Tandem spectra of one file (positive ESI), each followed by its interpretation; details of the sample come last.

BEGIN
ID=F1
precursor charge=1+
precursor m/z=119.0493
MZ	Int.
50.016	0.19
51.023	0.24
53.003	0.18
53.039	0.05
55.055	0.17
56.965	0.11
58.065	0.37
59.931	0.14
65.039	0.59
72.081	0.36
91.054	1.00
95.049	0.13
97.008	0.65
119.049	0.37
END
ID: Composition C8H7O+; not identified further. Possibly formed in the source. Observed at 110 s.

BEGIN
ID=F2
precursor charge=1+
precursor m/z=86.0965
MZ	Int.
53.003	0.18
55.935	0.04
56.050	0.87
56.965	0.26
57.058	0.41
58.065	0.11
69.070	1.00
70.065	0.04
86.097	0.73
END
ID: Composition C5H12N+; not identified further. Observed at 114 s.

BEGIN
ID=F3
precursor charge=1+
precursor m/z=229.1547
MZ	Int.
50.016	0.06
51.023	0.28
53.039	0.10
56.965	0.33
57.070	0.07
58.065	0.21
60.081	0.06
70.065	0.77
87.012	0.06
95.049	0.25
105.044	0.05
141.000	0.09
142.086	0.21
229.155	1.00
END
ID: Composition C11H21N2O3+; not identified further. Observed at 117 s.
Chance of each structure for C11H20N2O3 [M]+: Tmap, CC(C(=O)N1CCCC1C(=O)[O-])[N+](C)(C)C: 30%; other: 70%

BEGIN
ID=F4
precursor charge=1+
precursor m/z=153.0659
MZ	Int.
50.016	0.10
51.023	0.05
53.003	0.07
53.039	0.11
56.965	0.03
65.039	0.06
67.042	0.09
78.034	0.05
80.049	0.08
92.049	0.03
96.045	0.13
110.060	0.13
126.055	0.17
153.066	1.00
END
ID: C7H8N2O2, seen as [M+H]+; assigned to N1-Methyl-2-pyridone-5-carboxamide, Cn1cc(C(N)=O)ccc1=O. Observed at 131 s.
Chance of each structure for C7H8N2O2 [M+H]+: N1-Methyl-2-pyridone-5-carboxamide, Cn1cc(C(N)=O)ccc1=O: 92%; other: 8%

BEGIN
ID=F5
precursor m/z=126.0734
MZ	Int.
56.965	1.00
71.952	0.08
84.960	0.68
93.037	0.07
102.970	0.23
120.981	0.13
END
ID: Unassigned. Observed at 136 s.

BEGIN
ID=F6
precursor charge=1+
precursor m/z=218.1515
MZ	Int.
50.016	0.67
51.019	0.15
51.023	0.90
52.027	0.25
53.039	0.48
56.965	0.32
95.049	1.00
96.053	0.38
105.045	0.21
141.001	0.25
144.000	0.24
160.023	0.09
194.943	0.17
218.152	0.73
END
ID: Composition C12H21NNaO+; not identified further. This ion alone may not settle the call. Observed at 155 s.

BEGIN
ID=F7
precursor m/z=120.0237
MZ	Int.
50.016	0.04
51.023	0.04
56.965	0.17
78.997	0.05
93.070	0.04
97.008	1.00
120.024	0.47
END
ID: Unknown. Observed at 155 s.

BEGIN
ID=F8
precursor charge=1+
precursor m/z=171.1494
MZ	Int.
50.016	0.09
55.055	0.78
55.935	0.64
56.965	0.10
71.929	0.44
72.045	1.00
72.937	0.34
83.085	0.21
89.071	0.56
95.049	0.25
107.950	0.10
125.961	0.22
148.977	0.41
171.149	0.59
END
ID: C9H19N2O+; most likely C9H18N2O as [M+H]+. No structure assigned. Observed at 159 s.
Chance of each structure for C9H18N2O [M+H]+: 3-Cyclohexyl-1,1-dimethylurea, CN(C)C(=O)NC1CCCCC1: 30%; N,N,4,4,6-pentamethyl-5,6-dihydro-1,3-oxazin-2-amine, CC1CC(C)(C)N=C(N(C)C)O1: 3%; other: 67%

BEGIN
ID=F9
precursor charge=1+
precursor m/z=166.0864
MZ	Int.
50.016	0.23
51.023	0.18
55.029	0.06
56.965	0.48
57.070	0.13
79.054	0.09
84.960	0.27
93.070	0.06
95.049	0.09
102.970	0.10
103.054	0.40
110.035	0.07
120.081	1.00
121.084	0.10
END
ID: C9H11NO2, seen as [M+H]+; assigned to Phenylalanine, NC(Cc1ccccc1)C(=O)O. Observed at 179 s.
Chance of each structure for C9H11NO2 [M+H]+: Phenylalanine, NC(Cc1ccccc1)C(=O)O: 92%; other: 8%

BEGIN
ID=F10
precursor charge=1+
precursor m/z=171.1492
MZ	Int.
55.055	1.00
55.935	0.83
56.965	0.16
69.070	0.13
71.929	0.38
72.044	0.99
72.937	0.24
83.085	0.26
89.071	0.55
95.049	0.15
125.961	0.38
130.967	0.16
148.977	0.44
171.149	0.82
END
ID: C9H19N2O+; most likely C9H18N2O as [M+H]+. No structure assigned. Observed at 183 s.
Chance of each structure for C9H18N2O [M+H]+: 3-Cyclohexyl-1,1-dimethylurea, CN(C)C(=O)NC1CCCCC1: 30%; N,N,4,4,6-pentamethyl-5,6-dihydro-1,3-oxazin-2-amine, CC1CC(C)(C)N=C(N(C)C)O1: 3%; other: 67%

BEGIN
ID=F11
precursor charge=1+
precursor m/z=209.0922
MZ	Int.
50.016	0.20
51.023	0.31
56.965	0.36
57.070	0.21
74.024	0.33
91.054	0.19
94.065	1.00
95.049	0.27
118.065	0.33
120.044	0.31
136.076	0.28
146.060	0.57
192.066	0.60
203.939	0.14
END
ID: C10H12N2O3, [M+H]+: Kynurenine or an isomer (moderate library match). Nc1ccccc1C(=O)CC(N)C(=O)O. Observed at 184 s.

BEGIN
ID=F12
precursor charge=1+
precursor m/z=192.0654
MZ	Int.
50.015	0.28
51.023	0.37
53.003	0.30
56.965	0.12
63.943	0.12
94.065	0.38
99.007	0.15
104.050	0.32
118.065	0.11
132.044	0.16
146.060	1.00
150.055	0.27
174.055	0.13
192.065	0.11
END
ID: Composition C10H10NO3+; not identified further. Observed at 185 s.

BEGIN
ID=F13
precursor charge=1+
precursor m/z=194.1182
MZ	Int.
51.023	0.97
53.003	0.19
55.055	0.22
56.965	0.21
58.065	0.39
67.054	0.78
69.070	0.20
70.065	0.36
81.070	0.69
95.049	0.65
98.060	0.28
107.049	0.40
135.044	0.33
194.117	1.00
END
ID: Composition C11H16NO2+; not identified further. Observed at 217 s.

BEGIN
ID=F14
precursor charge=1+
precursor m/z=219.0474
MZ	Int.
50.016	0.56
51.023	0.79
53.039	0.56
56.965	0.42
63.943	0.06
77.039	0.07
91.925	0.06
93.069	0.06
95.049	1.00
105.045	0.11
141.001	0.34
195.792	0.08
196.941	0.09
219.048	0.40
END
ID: Composition C12H11O2S+; not identified further. Observed at 224 s.

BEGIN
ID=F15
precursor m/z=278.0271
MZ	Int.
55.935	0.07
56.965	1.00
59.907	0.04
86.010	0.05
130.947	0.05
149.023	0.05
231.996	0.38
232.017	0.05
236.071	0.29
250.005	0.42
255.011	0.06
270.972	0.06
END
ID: Not annotated. Observed at 226 s.

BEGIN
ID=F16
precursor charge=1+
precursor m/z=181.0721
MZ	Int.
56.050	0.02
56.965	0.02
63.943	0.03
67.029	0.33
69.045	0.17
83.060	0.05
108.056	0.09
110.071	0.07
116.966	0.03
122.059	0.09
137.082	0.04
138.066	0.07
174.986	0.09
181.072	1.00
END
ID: Tentative: Theobromine (C7H8N4O2, [M+H]+), Cn1cnc2c1c(=O)[nH]c(=O)n2C, or a close isomer. Observed at 232 s.

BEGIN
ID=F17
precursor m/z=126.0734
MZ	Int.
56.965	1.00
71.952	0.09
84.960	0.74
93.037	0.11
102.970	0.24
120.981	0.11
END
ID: No confident match or formula. Observed at 234 s.

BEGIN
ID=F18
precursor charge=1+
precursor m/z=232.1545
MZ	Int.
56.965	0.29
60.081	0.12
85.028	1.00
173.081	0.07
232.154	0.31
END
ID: acylcarnitine; CAR 4:0; C11H21NO4; [M+H]+. Branching and the place of the chain on the backbone are not determined. Observed at 240 s.

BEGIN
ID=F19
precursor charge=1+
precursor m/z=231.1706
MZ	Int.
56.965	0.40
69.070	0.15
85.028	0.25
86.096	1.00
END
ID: C11H23N2O3+; most likely C11H22N2O3 as [M+H]+. No structure assigned. Observed at 243 s.

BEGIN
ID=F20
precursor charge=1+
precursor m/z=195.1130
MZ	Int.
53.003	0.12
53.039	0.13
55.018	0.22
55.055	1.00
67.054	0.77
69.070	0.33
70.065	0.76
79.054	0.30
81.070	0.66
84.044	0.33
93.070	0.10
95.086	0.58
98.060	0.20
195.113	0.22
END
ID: Composition C10H15N2O2+; not identified further. Observed at 256 s.
Chance of each structure for C10H14N2O2 [M+H]+: 1,8-diisocyanatooct-1-ene, O=C=NC=CCCCCCCN=C=O: 7%; 1,3-bis(isocyanatomethyl)cyclohexane, O=C=NCC1CCCC(CN=C=O)C1: 5%; other: 88%

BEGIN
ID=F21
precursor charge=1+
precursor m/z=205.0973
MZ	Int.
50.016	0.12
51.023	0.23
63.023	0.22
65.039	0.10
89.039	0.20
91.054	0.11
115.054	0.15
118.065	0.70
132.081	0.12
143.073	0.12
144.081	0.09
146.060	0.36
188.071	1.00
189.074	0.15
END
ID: Formula C11H12N2O2, ion [M+H]+. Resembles Tryptophan (NC(Cc1c[nH]c2ccccc12)C(=O)O) but not peak for peak; possibly an isomer. Observed at 268 s.

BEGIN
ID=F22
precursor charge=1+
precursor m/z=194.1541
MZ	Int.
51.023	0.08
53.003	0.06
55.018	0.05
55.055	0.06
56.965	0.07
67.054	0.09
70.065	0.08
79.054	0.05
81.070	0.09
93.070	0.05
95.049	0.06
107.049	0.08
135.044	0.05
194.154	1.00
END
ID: Composition C12H20NO+; not identified further. Observed at 273 s.
Chance of each structure for C12H19NO [M+H]+: 1-azatricyclo[7.3.1.05,13]tridecan-2-one, O=C1CCC2CCCC3CCCN1C32: 18%; other: 82%

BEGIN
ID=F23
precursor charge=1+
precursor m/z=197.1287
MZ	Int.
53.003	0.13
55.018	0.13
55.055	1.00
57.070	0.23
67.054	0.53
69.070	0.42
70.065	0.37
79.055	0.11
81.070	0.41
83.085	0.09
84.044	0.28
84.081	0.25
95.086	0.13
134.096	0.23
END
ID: Composition C10H17N2O2+; not identified further. Observed at 273 s.

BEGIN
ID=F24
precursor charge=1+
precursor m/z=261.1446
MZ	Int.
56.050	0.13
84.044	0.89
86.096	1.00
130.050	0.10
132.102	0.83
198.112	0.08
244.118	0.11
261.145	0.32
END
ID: gamma-Glutamylleucine, C11H20N2O5, [M+H]+, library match (level 2). SMILES CC(C)CC(NC(=O)CCC(N)C(=O)O)C(=O)O A positional isomer or stereoisomer could give the same spectrum. Observed at 273 s.

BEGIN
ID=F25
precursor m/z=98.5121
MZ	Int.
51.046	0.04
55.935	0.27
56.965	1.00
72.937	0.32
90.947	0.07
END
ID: Not annotated. Observed at 273 s.

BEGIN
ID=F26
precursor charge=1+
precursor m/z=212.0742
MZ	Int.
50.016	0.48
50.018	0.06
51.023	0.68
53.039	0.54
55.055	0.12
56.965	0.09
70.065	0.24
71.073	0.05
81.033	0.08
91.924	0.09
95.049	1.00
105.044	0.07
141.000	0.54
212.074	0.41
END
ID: Ion formula probably C10H14NO2S+. Observed at 276 s.
Chance of each structure for C10H13NO2S [M+H]+: 1-(benzenesulfonyl)pyrrolidine, O=S(=O)(c1ccccc1)N1CCCC1: 44%; other: 56%

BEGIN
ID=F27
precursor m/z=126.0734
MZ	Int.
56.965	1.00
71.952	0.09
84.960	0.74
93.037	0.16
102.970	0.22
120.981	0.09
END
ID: No confident match or formula. Observed at 280 s.

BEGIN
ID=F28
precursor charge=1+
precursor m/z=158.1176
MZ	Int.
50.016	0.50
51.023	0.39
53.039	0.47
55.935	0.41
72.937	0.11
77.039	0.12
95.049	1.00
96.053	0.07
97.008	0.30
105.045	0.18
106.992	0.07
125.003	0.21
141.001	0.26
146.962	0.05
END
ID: Composition C8H16NO2+; not identified further. Observed at 283 s.

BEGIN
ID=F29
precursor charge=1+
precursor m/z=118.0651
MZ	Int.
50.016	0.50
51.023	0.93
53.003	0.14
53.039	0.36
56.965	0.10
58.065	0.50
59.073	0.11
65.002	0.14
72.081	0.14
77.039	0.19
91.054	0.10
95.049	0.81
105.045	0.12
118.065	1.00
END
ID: Composition C8H8N+; not identified further. Observed at 294 s.

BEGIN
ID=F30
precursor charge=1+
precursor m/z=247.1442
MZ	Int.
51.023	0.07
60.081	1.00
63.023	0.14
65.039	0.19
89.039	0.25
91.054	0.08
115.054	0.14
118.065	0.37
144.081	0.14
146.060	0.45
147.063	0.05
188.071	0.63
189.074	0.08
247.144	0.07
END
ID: C14H19N2O2, seen as [M]+. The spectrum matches Hypaphorine, C[N+](C)(C)C(Cc1c[nH]c2ccccc12)C(=O)O (MSI level 2). No standard was run, so an isomer is possible. Observed at 297 s.

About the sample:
Organism or sample type: Homo sapiens
Mass spectrometer: Q Exactive
Sample: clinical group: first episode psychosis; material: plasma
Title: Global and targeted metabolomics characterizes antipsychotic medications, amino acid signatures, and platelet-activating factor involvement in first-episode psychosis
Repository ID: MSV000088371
